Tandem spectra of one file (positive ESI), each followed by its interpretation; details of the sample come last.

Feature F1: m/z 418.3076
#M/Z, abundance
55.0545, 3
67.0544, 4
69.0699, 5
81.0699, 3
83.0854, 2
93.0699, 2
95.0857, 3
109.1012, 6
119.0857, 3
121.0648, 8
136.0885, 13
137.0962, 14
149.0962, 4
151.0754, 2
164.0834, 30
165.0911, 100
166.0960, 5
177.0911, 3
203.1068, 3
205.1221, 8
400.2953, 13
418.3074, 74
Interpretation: Best formula C24H39N3O3 as [M+H]+; not identified further. Retention time: 8.4 min.
Annotated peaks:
69.0699: C5H9+
109.1012: C8H13+
121.0648: C8H9O+
136.0885: C9H12O+•
137.0962: C9H13O+
164.0834: C10H12O2+•
165.0911: C10H13O2+
205.1221: C13H17O2+
400.2953: C24H38N3O2+ loss of H2O
418.3074: C24H40N3O3+ precursor

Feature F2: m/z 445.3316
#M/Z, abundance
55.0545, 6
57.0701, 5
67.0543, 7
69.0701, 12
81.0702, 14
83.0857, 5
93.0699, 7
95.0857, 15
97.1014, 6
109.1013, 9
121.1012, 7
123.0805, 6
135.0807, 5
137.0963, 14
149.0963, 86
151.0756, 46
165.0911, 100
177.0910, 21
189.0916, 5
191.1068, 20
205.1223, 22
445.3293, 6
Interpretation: Ion formula C28H45O4+; adduct and structure open. Likely class: Prenol lipids. Confidence 1.00. Retention time: 8.3 min.
Annotated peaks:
55.0545: C4H7+
57.0701: C4H9+
67.0543: C5H7+
69.0701: C5H9+
81.0702: C6H9+
83.0857: C6H11+
93.0699: C7H9+
95.0857: C7H11+
97.1014: C7H13+
109.1013: C8H13+
121.1012: C9H13+
123.0805: C8H11O+
135.0807: C9H11O+
137.0963: C9H13O+
149.0963: C10H13O+
151.0756: C9H11O2+
165.0911: C10H13O2+
177.0910: C11H13O2+
189.0916: C12H13O2+
191.1068: C12H15O2+
205.1223: C13H17O2+
445.3293: C28H45O4+ precursor

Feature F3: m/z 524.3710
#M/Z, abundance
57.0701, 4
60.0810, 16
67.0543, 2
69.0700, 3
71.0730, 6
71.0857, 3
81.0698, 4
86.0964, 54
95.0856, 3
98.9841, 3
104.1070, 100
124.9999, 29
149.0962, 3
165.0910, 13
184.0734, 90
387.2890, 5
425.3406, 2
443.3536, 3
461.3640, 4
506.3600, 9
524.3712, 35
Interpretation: Lipid: LPC 18:0 (C26H54NO7P, [M+H]+). Branching and the place of the chain on the backbone are not determined. Retention time: 8.3 min.
Annotated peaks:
60.0810: C3H10N+
81.0698: C6H9+
86.0964: C5H12N+
104.1070: C5H14NO+
124.9999: C2H6O4P+
165.0910: C10H13O2+
184.0734: C5H15NO4P+
387.2890: C25H39O3+
506.3600: C26H53NO6P+ loss of H2O
524.3712: C26H55NO7P+ precursor

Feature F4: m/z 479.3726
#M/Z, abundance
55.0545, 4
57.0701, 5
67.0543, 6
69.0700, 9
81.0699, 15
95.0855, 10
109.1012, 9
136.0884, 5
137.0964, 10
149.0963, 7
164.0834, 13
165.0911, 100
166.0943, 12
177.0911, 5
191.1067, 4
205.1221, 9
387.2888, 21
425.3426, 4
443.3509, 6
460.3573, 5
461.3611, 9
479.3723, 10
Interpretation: Likely formula C29H50O5 ([M+H]+, ion C29H51O5+). Likely class: Prenol lipids. Confidence 0.96. Retention time: 8.2 min.
Ranked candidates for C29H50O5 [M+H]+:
Cc1c(C)c2c(c(C)c1O)CCC(C)(CCCC(C)CCCC(C)(O)CCC(O)C(C)(C)O)O2 30%
Cc1c(C)c2c(c(C)c1O)CCC(C)(CCCC(CO)CCCC(CO)CCCC(C)CO)O2 13%
CCC(O)C(O)CCC(C)(O)CCCC(C)CCCC1(C)CCc2c(C)c(O)c(C)c(C)c2O1 7%
other 50%
Annotated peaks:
57.0701: C4H9+
67.0543: C5H7+
69.0700: C5H9+
81.0699: C6H9+
95.0855: C7H11+
109.1012: C8H13+
137.0964: C9H13O+
149.0963: C10H13O+
164.0834: C10H12O2+•
165.0911: C10H13O2+
177.0911: C11H13O2+
205.1221: C13H17O2+
425.3426: C29H45O2+ loss of 3 H2O
443.3509: C29H47O3+ loss of 2 H2O
461.3611: C29H49O4+ loss of H2O
479.3723: C29H51O5+ precursor

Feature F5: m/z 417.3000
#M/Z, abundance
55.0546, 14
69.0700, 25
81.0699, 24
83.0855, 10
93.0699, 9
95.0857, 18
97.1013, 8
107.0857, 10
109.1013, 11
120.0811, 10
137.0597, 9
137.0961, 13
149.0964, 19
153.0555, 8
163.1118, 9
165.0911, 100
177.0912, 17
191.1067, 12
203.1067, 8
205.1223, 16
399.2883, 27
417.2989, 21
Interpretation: Ion formula C26H41O4+; adduct and structure open. Likely class: Prenol lipids. Confidence 1.00. Retention time: 8.4 min.
Annotated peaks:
55.0546: C4H7+
69.0700: C5H9+
81.0699: C6H9+
83.0855: C6H11+
93.0699: C7H9+
95.0857: C7H11+
97.1013: C7H13+
107.0857: C8H11+
109.1013: C8H13+
137.0597: C8H9O2+
137.0961: C9H13O+
149.0964: C10H13O+
153.0555: C8H9O3+
163.1118: C11H15O+
165.0911: C10H13O2+
177.0912: C11H13O2+
191.1067: C12H15O2+
203.1067: C13H15O2+
205.1223: C13H17O2+
399.2883: C26H39O3+ loss of H2O
417.2989: C26H41O4+ precursor

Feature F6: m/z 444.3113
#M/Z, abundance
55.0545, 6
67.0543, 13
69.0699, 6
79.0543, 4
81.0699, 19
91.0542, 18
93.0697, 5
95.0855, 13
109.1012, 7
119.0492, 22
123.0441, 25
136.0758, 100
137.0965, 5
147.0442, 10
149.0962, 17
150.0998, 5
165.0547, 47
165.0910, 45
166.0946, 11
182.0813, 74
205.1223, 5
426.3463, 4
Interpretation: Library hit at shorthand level: FA 18:2 amide of tyrosine | C27H41NO4 | [M+H]+. Double-bond position and branching are not determined. (N-acyl amide). Retention time: 8.1 min.
Annotated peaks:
55.0545: C4H7+
67.0543: C5H7+
69.0699: C5H9+
79.0543: C6H7+
81.0699: C6H9+
91.0542: C7H7+
93.0697: C7H9+
95.0855: C7H11+
109.1012: C8H13+
119.0492: C8H7O+
123.0441: C7H7O2+
136.0758: C8H10NO+
147.0442: C9H7O2+
149.0962: C10H13O+
165.0547: C9H9O3+
165.0910: C10H13O2+
182.0813: C9H12NO3+
205.1223: C13H17O2+

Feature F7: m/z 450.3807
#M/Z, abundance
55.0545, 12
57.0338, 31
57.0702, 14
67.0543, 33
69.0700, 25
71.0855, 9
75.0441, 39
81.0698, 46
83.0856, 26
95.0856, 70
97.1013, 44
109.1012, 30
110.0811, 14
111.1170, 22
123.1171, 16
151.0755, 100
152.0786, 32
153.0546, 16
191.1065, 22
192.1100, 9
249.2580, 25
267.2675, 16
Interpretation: Likely formula C24H48O6 ([M+NH4]+, ion C24H52NO6+). Confidence 0.93. Retention time: 8.3 min.
Annotated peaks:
55.0545: C4H7+
57.0338: C3H5O+
57.0702: C4H9+
67.0543: C5H7+
69.0700: C5H9+
71.0855: C5H11+
75.0441: C3H7O2+
81.0698: C6H9+
83.0856: C6H11+
95.0856: C7H11+
97.1013: C7H13+
109.1012: C8H13+
111.1170: C8H15+
123.1171: C9H15+
151.0755: C9H11O2+
153.0546: C8H9O3+
191.1065: C12H15O2+

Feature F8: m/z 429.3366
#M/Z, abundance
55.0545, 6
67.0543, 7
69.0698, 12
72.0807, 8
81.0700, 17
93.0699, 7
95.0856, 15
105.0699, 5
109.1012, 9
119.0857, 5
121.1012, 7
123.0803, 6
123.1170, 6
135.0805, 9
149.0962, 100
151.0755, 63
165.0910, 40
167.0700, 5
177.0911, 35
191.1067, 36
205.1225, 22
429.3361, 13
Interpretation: Ion formula C28H45O3+; adduct and structure open. Likely class: Prenol lipids. Confidence 0.97. Retention time: 8.4 min.
Ranked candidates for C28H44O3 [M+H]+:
CC(C)=CCCC(C)=CCCC(C)=CCCC(C)(O)CCc1c(C)c(O)cc(C)c1O 6%
CC(C)=CCCC(C)=CCCC(C)=CCCC(C)(O)CCc1cc(O)c(C)c(C)c1O 5%
CC(=CCCC1(C)CCc2cc(O)c(C)c(C)c2O1)CCC=C(C)CCCC(C)CO (in silico) 3%
other 86%
Annotated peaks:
55.0545: C4H7+
67.0543: C5H7+
69.0698: C5H9+
81.0700: C6H9+
93.0699: C7H9+
95.0856: C7H11+
105.0699: C8H9+
109.1012: C8H13+
119.0857: C9H11+
121.1012: C9H13+
123.0803: C8H11O+
123.1170: C9H15+
135.0805: C9H11O+
149.0962: C10H13O+
151.0755: C9H11O2+
165.0910: C10H13O2+
167.0700: C9H11O3+
177.0911: C11H13O2+
191.1067: C12H15O2+
205.1225: C13H17O2+
429.3361: C28H45O3+ precursor

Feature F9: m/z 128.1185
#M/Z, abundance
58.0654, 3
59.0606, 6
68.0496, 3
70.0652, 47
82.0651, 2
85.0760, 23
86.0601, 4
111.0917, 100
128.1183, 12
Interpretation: Ion formula C6H14N3+; adduct and structure open. Confidence 1.00. Retention time: 8.4 min.
Ranked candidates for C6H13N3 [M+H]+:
(2-methyl-1,4,5,6-tetrahydropyrimidin-6-yl)methanamine, CC1=NCCC(CN)N1 10%
3-(3-aminopropylamino)propanenitrile, N#CCCNCCCN 6%
other 84%
Annotated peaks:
59.0606: C2H7N2+ loss of C4H7N
70.0652: C4H8N+ loss of C2H6N2
85.0760: C4H9N2+ loss of C2H5N
111.0917: C6H11N2+ loss of NH3
128.1183: C6H14N3+ precursor

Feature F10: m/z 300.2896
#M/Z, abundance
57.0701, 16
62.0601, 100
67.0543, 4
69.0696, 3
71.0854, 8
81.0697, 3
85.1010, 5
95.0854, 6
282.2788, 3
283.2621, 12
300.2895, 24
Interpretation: Putatively Palmitoylethanolamide (C18H37NO2, [M+H]+): CCCCCCCCCCCCCCCC(=O)NCCO Shorthand NAE 16:0. Branching and double-bond position are not determined by this spectrum. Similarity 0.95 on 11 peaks. Retention time: 8.5 min.
Annotated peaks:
57.0701: C4H9+
62.0601: C2H8NO+
67.0543: C5H7+
69.0696: C5H9+
71.0854: C5H11+
81.0697: C6H9+
85.1010: C6H13+
95.0854: C7H11+
282.2788: C18H36NO+ loss of H2O
283.2621: C18H35O2+ loss of NH3
300.2895: C18H38NO2+ precursor

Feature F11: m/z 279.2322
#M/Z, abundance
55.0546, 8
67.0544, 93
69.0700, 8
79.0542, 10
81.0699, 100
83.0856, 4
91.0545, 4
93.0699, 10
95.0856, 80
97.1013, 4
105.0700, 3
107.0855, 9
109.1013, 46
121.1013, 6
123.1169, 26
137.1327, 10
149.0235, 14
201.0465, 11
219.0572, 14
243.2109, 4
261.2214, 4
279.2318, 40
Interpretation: Ion formula C18H31O2+; adduct and structure open. Likely class: Fatty Acyls. Confidence 1.00. Retention time: 8.4 min.
Annotated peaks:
55.0546: C4H7+
67.0544: C5H7+
69.0700: C5H9+
79.0542: C6H7+
81.0699: C6H9+
93.0699: C7H9+
95.0856: C7H11+
107.0855: C8H11+
109.1013: C8H13+
121.1013: C9H13+
123.1169: C9H15+
137.1327: C10H17+
279.2318: C18H31O2+ precursor

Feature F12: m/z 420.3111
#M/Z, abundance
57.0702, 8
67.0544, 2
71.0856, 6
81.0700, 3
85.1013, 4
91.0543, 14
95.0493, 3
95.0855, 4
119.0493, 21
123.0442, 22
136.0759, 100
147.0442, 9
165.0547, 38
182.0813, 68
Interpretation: Tyr-C16:0, C25H41NO4, [M+H]+, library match (level 2). SMILES C(=O)(O)C(Cc1ccc(O)cc1)NC(=O)CCCCCCCCCCCCCCC Branching and double-bond position are not determined by this spectrum. Class: Organic acids and derivatives / Carboxylic acids and derivatives. Retention time: 8.3 min.
Annotated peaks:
57.0702: C4H9+
67.0544: C5H7+
71.0856: C5H11+
81.0700: C6H9+
85.1013: C6H13+
91.0543: C7H7+
95.0493: C6H7O+
95.0855: C7H11+
119.0493: C8H7O+
123.0442: C7H7O2+
136.0759: C8H10NO+
147.0442: C9H7O2+
165.0547: C9H9O3+
182.0813: C9H12NO3+

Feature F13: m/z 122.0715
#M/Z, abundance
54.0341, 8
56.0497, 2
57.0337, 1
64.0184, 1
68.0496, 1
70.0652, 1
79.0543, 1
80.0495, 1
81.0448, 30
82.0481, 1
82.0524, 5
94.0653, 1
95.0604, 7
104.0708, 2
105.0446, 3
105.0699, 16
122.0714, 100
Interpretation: Ion formula C6H8N3+; adduct and structure open. Confidence 1.00. Retention time: 8.3 min.
Annotated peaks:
54.0341: C3H4N+ loss of C3H4N2
56.0497: C3H6N+ loss of C3H2N2
64.0184: C4H2N+ loss of C2H6N2
81.0448: C4H5N2+ loss of C2H3N
95.0604: C5H7N2+ loss of HCN
105.0446: C6H5N2+ loss of NH3
122.0714: C6H8N3+ precursor

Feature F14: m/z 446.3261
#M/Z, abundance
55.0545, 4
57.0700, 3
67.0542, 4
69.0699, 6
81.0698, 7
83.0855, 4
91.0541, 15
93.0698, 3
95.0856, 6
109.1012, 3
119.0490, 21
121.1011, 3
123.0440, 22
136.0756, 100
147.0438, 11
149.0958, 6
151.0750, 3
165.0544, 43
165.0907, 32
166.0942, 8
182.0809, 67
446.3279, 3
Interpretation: Ion formula C27H44NO4+; adduct and structure open. Likely class: Carboxylic acids and derivatives. Confidence 1.00. Retention time: 8.5 min.
Annotated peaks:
55.0545: C4H7+
69.0699: C5H9+
81.0698: C6H9+
91.0541: C7H7+
95.0856: C7H11+
119.0490: C8H7O+
123.0440: C7H7O2+
136.0756: C8H10NO+
147.0438: C9H7O2+
149.0958: C10H13O+
165.0544: C9H9O3+
165.0907: C10H13O2+
182.0809: C9H12NO3+
446.3279: C27H44NO4+ precursor

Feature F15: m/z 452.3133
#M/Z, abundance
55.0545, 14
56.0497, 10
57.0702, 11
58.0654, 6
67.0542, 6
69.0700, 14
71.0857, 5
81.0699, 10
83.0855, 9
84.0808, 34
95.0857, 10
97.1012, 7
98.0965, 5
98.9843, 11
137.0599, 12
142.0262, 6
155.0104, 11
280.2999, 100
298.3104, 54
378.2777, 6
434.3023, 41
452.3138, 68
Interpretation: Lipid LPE O-17:1 (C22H46NO6P, [M+H]+); chains and positions are not fixed. Confidence 0.96. Retention time: 8.1 min.
Annotated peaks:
55.0545: C4H7+
56.0497: C3H6N+
57.0702: C4H9+
58.0654: C3H8N+
67.0542: C5H7+
69.0700: C5H9+
71.0857: C5H11+
81.0699: C6H9+
83.0855: C6H11+
84.0808: C5H10N+
95.0857: C7H11+
97.1012: C7H13+
98.0965: C6H12N+
98.9843: H4O4P+
137.0599: C8H9O2+
142.0262: C2H9NO4P+
155.0104: C3H8O5P+
280.2999: C19H38N+
298.3104: C19H40NO+
378.2777: C19H41NO4P+ loss of C3H6O2
434.3023: C22H45NO5P+ loss of H2O
452.3138: C22H47NO6P+ precursor

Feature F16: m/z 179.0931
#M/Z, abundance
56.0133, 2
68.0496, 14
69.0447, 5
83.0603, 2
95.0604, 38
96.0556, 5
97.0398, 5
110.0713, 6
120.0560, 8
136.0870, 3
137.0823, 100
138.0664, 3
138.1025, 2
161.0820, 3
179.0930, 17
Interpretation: Ion formula C8H11N4O+; adduct and structure open. Confidence 1.00. Retention time: 8.2 min.
Annotated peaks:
68.0496: C4H6N+
69.0447: C3H5N2+
95.0604: C5H7N2+ loss of C3H4N2O
96.0556: C4H6N3+ loss of C4H5NO
97.0398: C4H5N2O+ loss of C4H6N2
110.0713: C5H8N3+ loss of C3H3NO
120.0560: C6H6N3+ loss of C2H5NO
137.0823: C6H9N4+ loss of C2H2O
179.0930: C8H11N4O+ precursor

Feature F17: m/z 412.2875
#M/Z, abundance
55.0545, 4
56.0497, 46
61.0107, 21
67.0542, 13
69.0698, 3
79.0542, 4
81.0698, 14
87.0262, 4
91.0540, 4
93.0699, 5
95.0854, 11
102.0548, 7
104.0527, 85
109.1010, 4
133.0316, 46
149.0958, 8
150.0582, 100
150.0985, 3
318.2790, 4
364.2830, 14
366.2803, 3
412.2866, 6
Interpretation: [M+H]+ of FA 18:2 amide of methionine, C23H41NO3S; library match, given at the level the spectrum supports. The chain is known only by its carbons and double bonds. Class: N-acyl amide. Retention time: 8.5 min.
Annotated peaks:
55.0545: C4H7+
56.0497: C3H6N+
61.0107: C2H5S+
67.0542: C5H7+
69.0698: C5H9+
79.0542: C6H7+
81.0698: C6H9+
87.0262: C4H7S+
91.0540: C7H7+
93.0699: C7H9+
95.0854: C7H11+
102.0548: C4H8NO2+
104.0527: C4H10NS+
109.1010: C8H13+
133.0316: C5H9O2S+
150.0582: C5H12NO2S+
318.2790: C21H36NO+ loss of C2H6O2S
364.2830: C22H38NO3+ loss of CH4S
412.2866: C23H42NO3S+ precursor

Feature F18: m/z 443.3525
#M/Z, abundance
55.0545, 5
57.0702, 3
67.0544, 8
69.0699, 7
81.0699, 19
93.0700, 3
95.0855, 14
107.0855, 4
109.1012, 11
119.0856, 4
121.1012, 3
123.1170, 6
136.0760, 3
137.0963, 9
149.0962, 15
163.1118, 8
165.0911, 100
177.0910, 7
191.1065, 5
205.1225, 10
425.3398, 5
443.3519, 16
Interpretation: Ion formula C29H47O3+; adduct and structure open. Likely class: Prenol lipids. Confidence 1.00. Retention time: 8.1 min.
Annotated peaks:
55.0545: C4H7+
67.0544: C5H7+
69.0699: C5H9+
81.0699: C6H9+
95.0855: C7H11+
109.1012: C8H13+
119.0856: C9H11+
123.1170: C9H15+
137.0963: C9H13O+
149.0962: C10H13O+
163.1118: C11H15O+
165.0911: C10H13O2+
177.0910: C11H13O2+
191.1065: C12H15O2+
205.1225: C13H17O2+
425.3398: C29H45O2+ loss of H2O
443.3519: C29H47O3+ precursor

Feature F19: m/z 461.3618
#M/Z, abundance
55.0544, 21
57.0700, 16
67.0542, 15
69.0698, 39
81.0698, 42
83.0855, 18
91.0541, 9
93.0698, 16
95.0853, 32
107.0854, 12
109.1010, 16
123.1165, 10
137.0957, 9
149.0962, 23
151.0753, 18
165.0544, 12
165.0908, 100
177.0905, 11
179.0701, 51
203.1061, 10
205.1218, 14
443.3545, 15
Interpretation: Ion formula C29H49O4+; adduct and structure open. Likely class: Prenol lipids. Confidence 0.98. Retention time: 8.5 min.
Annotated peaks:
55.0544: C4H7+
57.0700: C4H9+
67.0542: C5H7+
69.0698: C5H9+
81.0698: C6H9+
83.0855: C6H11+
91.0541: C7H7+
93.0698: C7H9+
95.0853: C7H11+
107.0854: C8H11+
109.1010: C8H13+
123.1165: C9H15+
137.0957: C9H13O+
149.0962: C10H13O+
151.0753: C9H11O2+
165.0544: C9H9O3+
165.0908: C10H13O2+
177.0905: C11H13O2+
179.0701: C10H11O3+
203.1061: C13H15O2+
205.1218: C13H17O2+
443.3545: C29H47O3+ loss of H2O

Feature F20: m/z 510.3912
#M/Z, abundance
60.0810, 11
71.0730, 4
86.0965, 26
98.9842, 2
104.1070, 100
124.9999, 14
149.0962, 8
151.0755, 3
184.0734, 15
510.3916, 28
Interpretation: LPC O-18:0, C26H56NO6P, [M+H]+ (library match). Branching and the place of the chain on the backbone are not determined. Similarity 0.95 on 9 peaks. Retention time: 8.4 min.
Annotated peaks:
60.0810: C3H10N+
86.0965: C5H12N+
104.1070: C5H14NO+
124.9999: C2H6O4P+
184.0734: C5H15NO4P+
510.3916: C26H57NO6P+ precursor

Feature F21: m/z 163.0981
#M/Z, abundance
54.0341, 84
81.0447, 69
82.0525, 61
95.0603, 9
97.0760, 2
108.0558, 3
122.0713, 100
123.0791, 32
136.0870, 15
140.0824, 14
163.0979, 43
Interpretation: Ion formula C8H11N4+; adduct and structure open. Confidence 1.00. Retention time: 8.4 min.
Annotated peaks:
54.0341: C3H4N+
81.0447: C4H5N2+ loss of C4H6N2
95.0603: C5H7N2+ loss of C3H4N2
122.0713: C6H8N3+ loss of C2H3N
123.0791: C6H9N3+•
136.0870: C7H10N3+ loss of HCN
163.0979: C8H11N4+ precursor

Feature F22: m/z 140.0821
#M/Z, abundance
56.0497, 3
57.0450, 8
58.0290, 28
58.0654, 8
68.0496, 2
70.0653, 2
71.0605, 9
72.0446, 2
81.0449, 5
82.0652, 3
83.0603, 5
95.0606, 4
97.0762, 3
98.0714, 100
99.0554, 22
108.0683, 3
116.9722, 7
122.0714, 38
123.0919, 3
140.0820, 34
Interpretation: Likely formula C6H9N3O ([M+H]+, ion C6H10N3O+). Confidence 0.85. Retention time: 8.2 min.
Annotated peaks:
57.0450: C2H5N2+ loss of C4H5NO
58.0290: C2H4NO+ loss of C4H6N2
58.0654: C3H8N+ loss of C3H2N2O
71.0605: C3H7N2+ loss of C3H3NO
81.0449: C4H5N2+ loss of C2H5NO
83.0603: C4H7N2+ loss of C2H3NO
95.0606: C5H7N2+ loss of CH3NO
98.0714: C4H8N3+ loss of C2H2O
99.0554: C4H7N2O+ loss of C2H3N
122.0714: C6H8N3+ loss of H2O
140.0820: C6H10N3O+ precursor

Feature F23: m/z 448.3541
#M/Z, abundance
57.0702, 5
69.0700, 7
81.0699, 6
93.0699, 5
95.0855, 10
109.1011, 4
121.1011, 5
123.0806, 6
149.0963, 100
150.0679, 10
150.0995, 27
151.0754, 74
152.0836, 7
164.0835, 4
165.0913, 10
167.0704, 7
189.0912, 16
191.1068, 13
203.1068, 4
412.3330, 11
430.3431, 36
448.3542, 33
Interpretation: C26H46N3O3+ fits the precursor and fragments; [M+H]+ of C26H45N3O3. Structure not assigned. Retention time: 8.3 min.
Annotated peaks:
57.0702: C4H9+
69.0700: C5H9+
81.0699: C6H9+
93.0699: C7H9+
95.0855: C7H11+
109.1011: C8H13+
121.1011: C9H13+
123.0806: C8H11O+
149.0963: C10H13O+
150.0679: C9H10O2+•
151.0754: C9H11O2+
165.0913: C10H13O2+
167.0704: C9H11O3+
189.0912: C12H13O2+
191.1068: C12H15O2+
412.3330: C26H42N3O+ loss of 2 H2O
430.3431: C26H44N3O2+ loss of H2O
448.3542: C26H46N3O3+ precursor

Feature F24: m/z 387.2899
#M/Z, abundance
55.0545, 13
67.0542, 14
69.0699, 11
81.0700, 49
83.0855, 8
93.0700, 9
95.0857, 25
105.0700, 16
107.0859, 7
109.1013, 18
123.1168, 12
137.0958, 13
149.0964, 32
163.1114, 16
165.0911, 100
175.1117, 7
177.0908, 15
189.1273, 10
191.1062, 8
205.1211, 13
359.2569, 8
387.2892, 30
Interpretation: Ion formula C25H39O3+; adduct and structure open. Confidence 0.98. Retention time: 8.1 min.
Annotated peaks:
55.0545: C4H7+
67.0542: C5H7+
69.0699: C5H9+
81.0700: C6H9+
83.0855: C6H11+
93.0700: C7H9+
95.0857: C7H11+
105.0700: C8H9+
107.0859: C8H11+
109.1013: C8H13+
123.1168: C9H15+
137.0958: C9H13O+
149.0964: C10H13O+
163.1114: C11H15O+
165.0911: C10H13O2+
175.1117: C12H15O+
177.0908: C11H13O2+
189.1273: C13H17O+
191.1062: C12H15O2+
359.2569: C23H35O3+ loss of C2H4
387.2892: C25H39O3+ precursor

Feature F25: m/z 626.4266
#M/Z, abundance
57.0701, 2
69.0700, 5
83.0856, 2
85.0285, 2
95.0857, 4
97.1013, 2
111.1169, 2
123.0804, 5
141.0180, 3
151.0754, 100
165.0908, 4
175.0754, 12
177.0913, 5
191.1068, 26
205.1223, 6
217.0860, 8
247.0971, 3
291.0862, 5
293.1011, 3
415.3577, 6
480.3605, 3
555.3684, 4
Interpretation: Likely formula C34H56O9 ([M+NH4]+, ion C34H60NO9+). Likely class: Prenol lipids. Confidence 0.96. Retention time: 8.1 min.
Annotated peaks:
69.0700: C5H9+
123.0804: C8H11O+
151.0754: C9H11O2+
175.0754: C11H11O2+
177.0913: C11H13O2+
191.1068: C12H15O2+
205.1223: C13H17O2+
217.0860: C13H13O3+
291.0862: C15H15O6+
415.3577: C28H47O2+

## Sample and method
Sample origin: Mus musculus
Instrument: Q Exactive
Study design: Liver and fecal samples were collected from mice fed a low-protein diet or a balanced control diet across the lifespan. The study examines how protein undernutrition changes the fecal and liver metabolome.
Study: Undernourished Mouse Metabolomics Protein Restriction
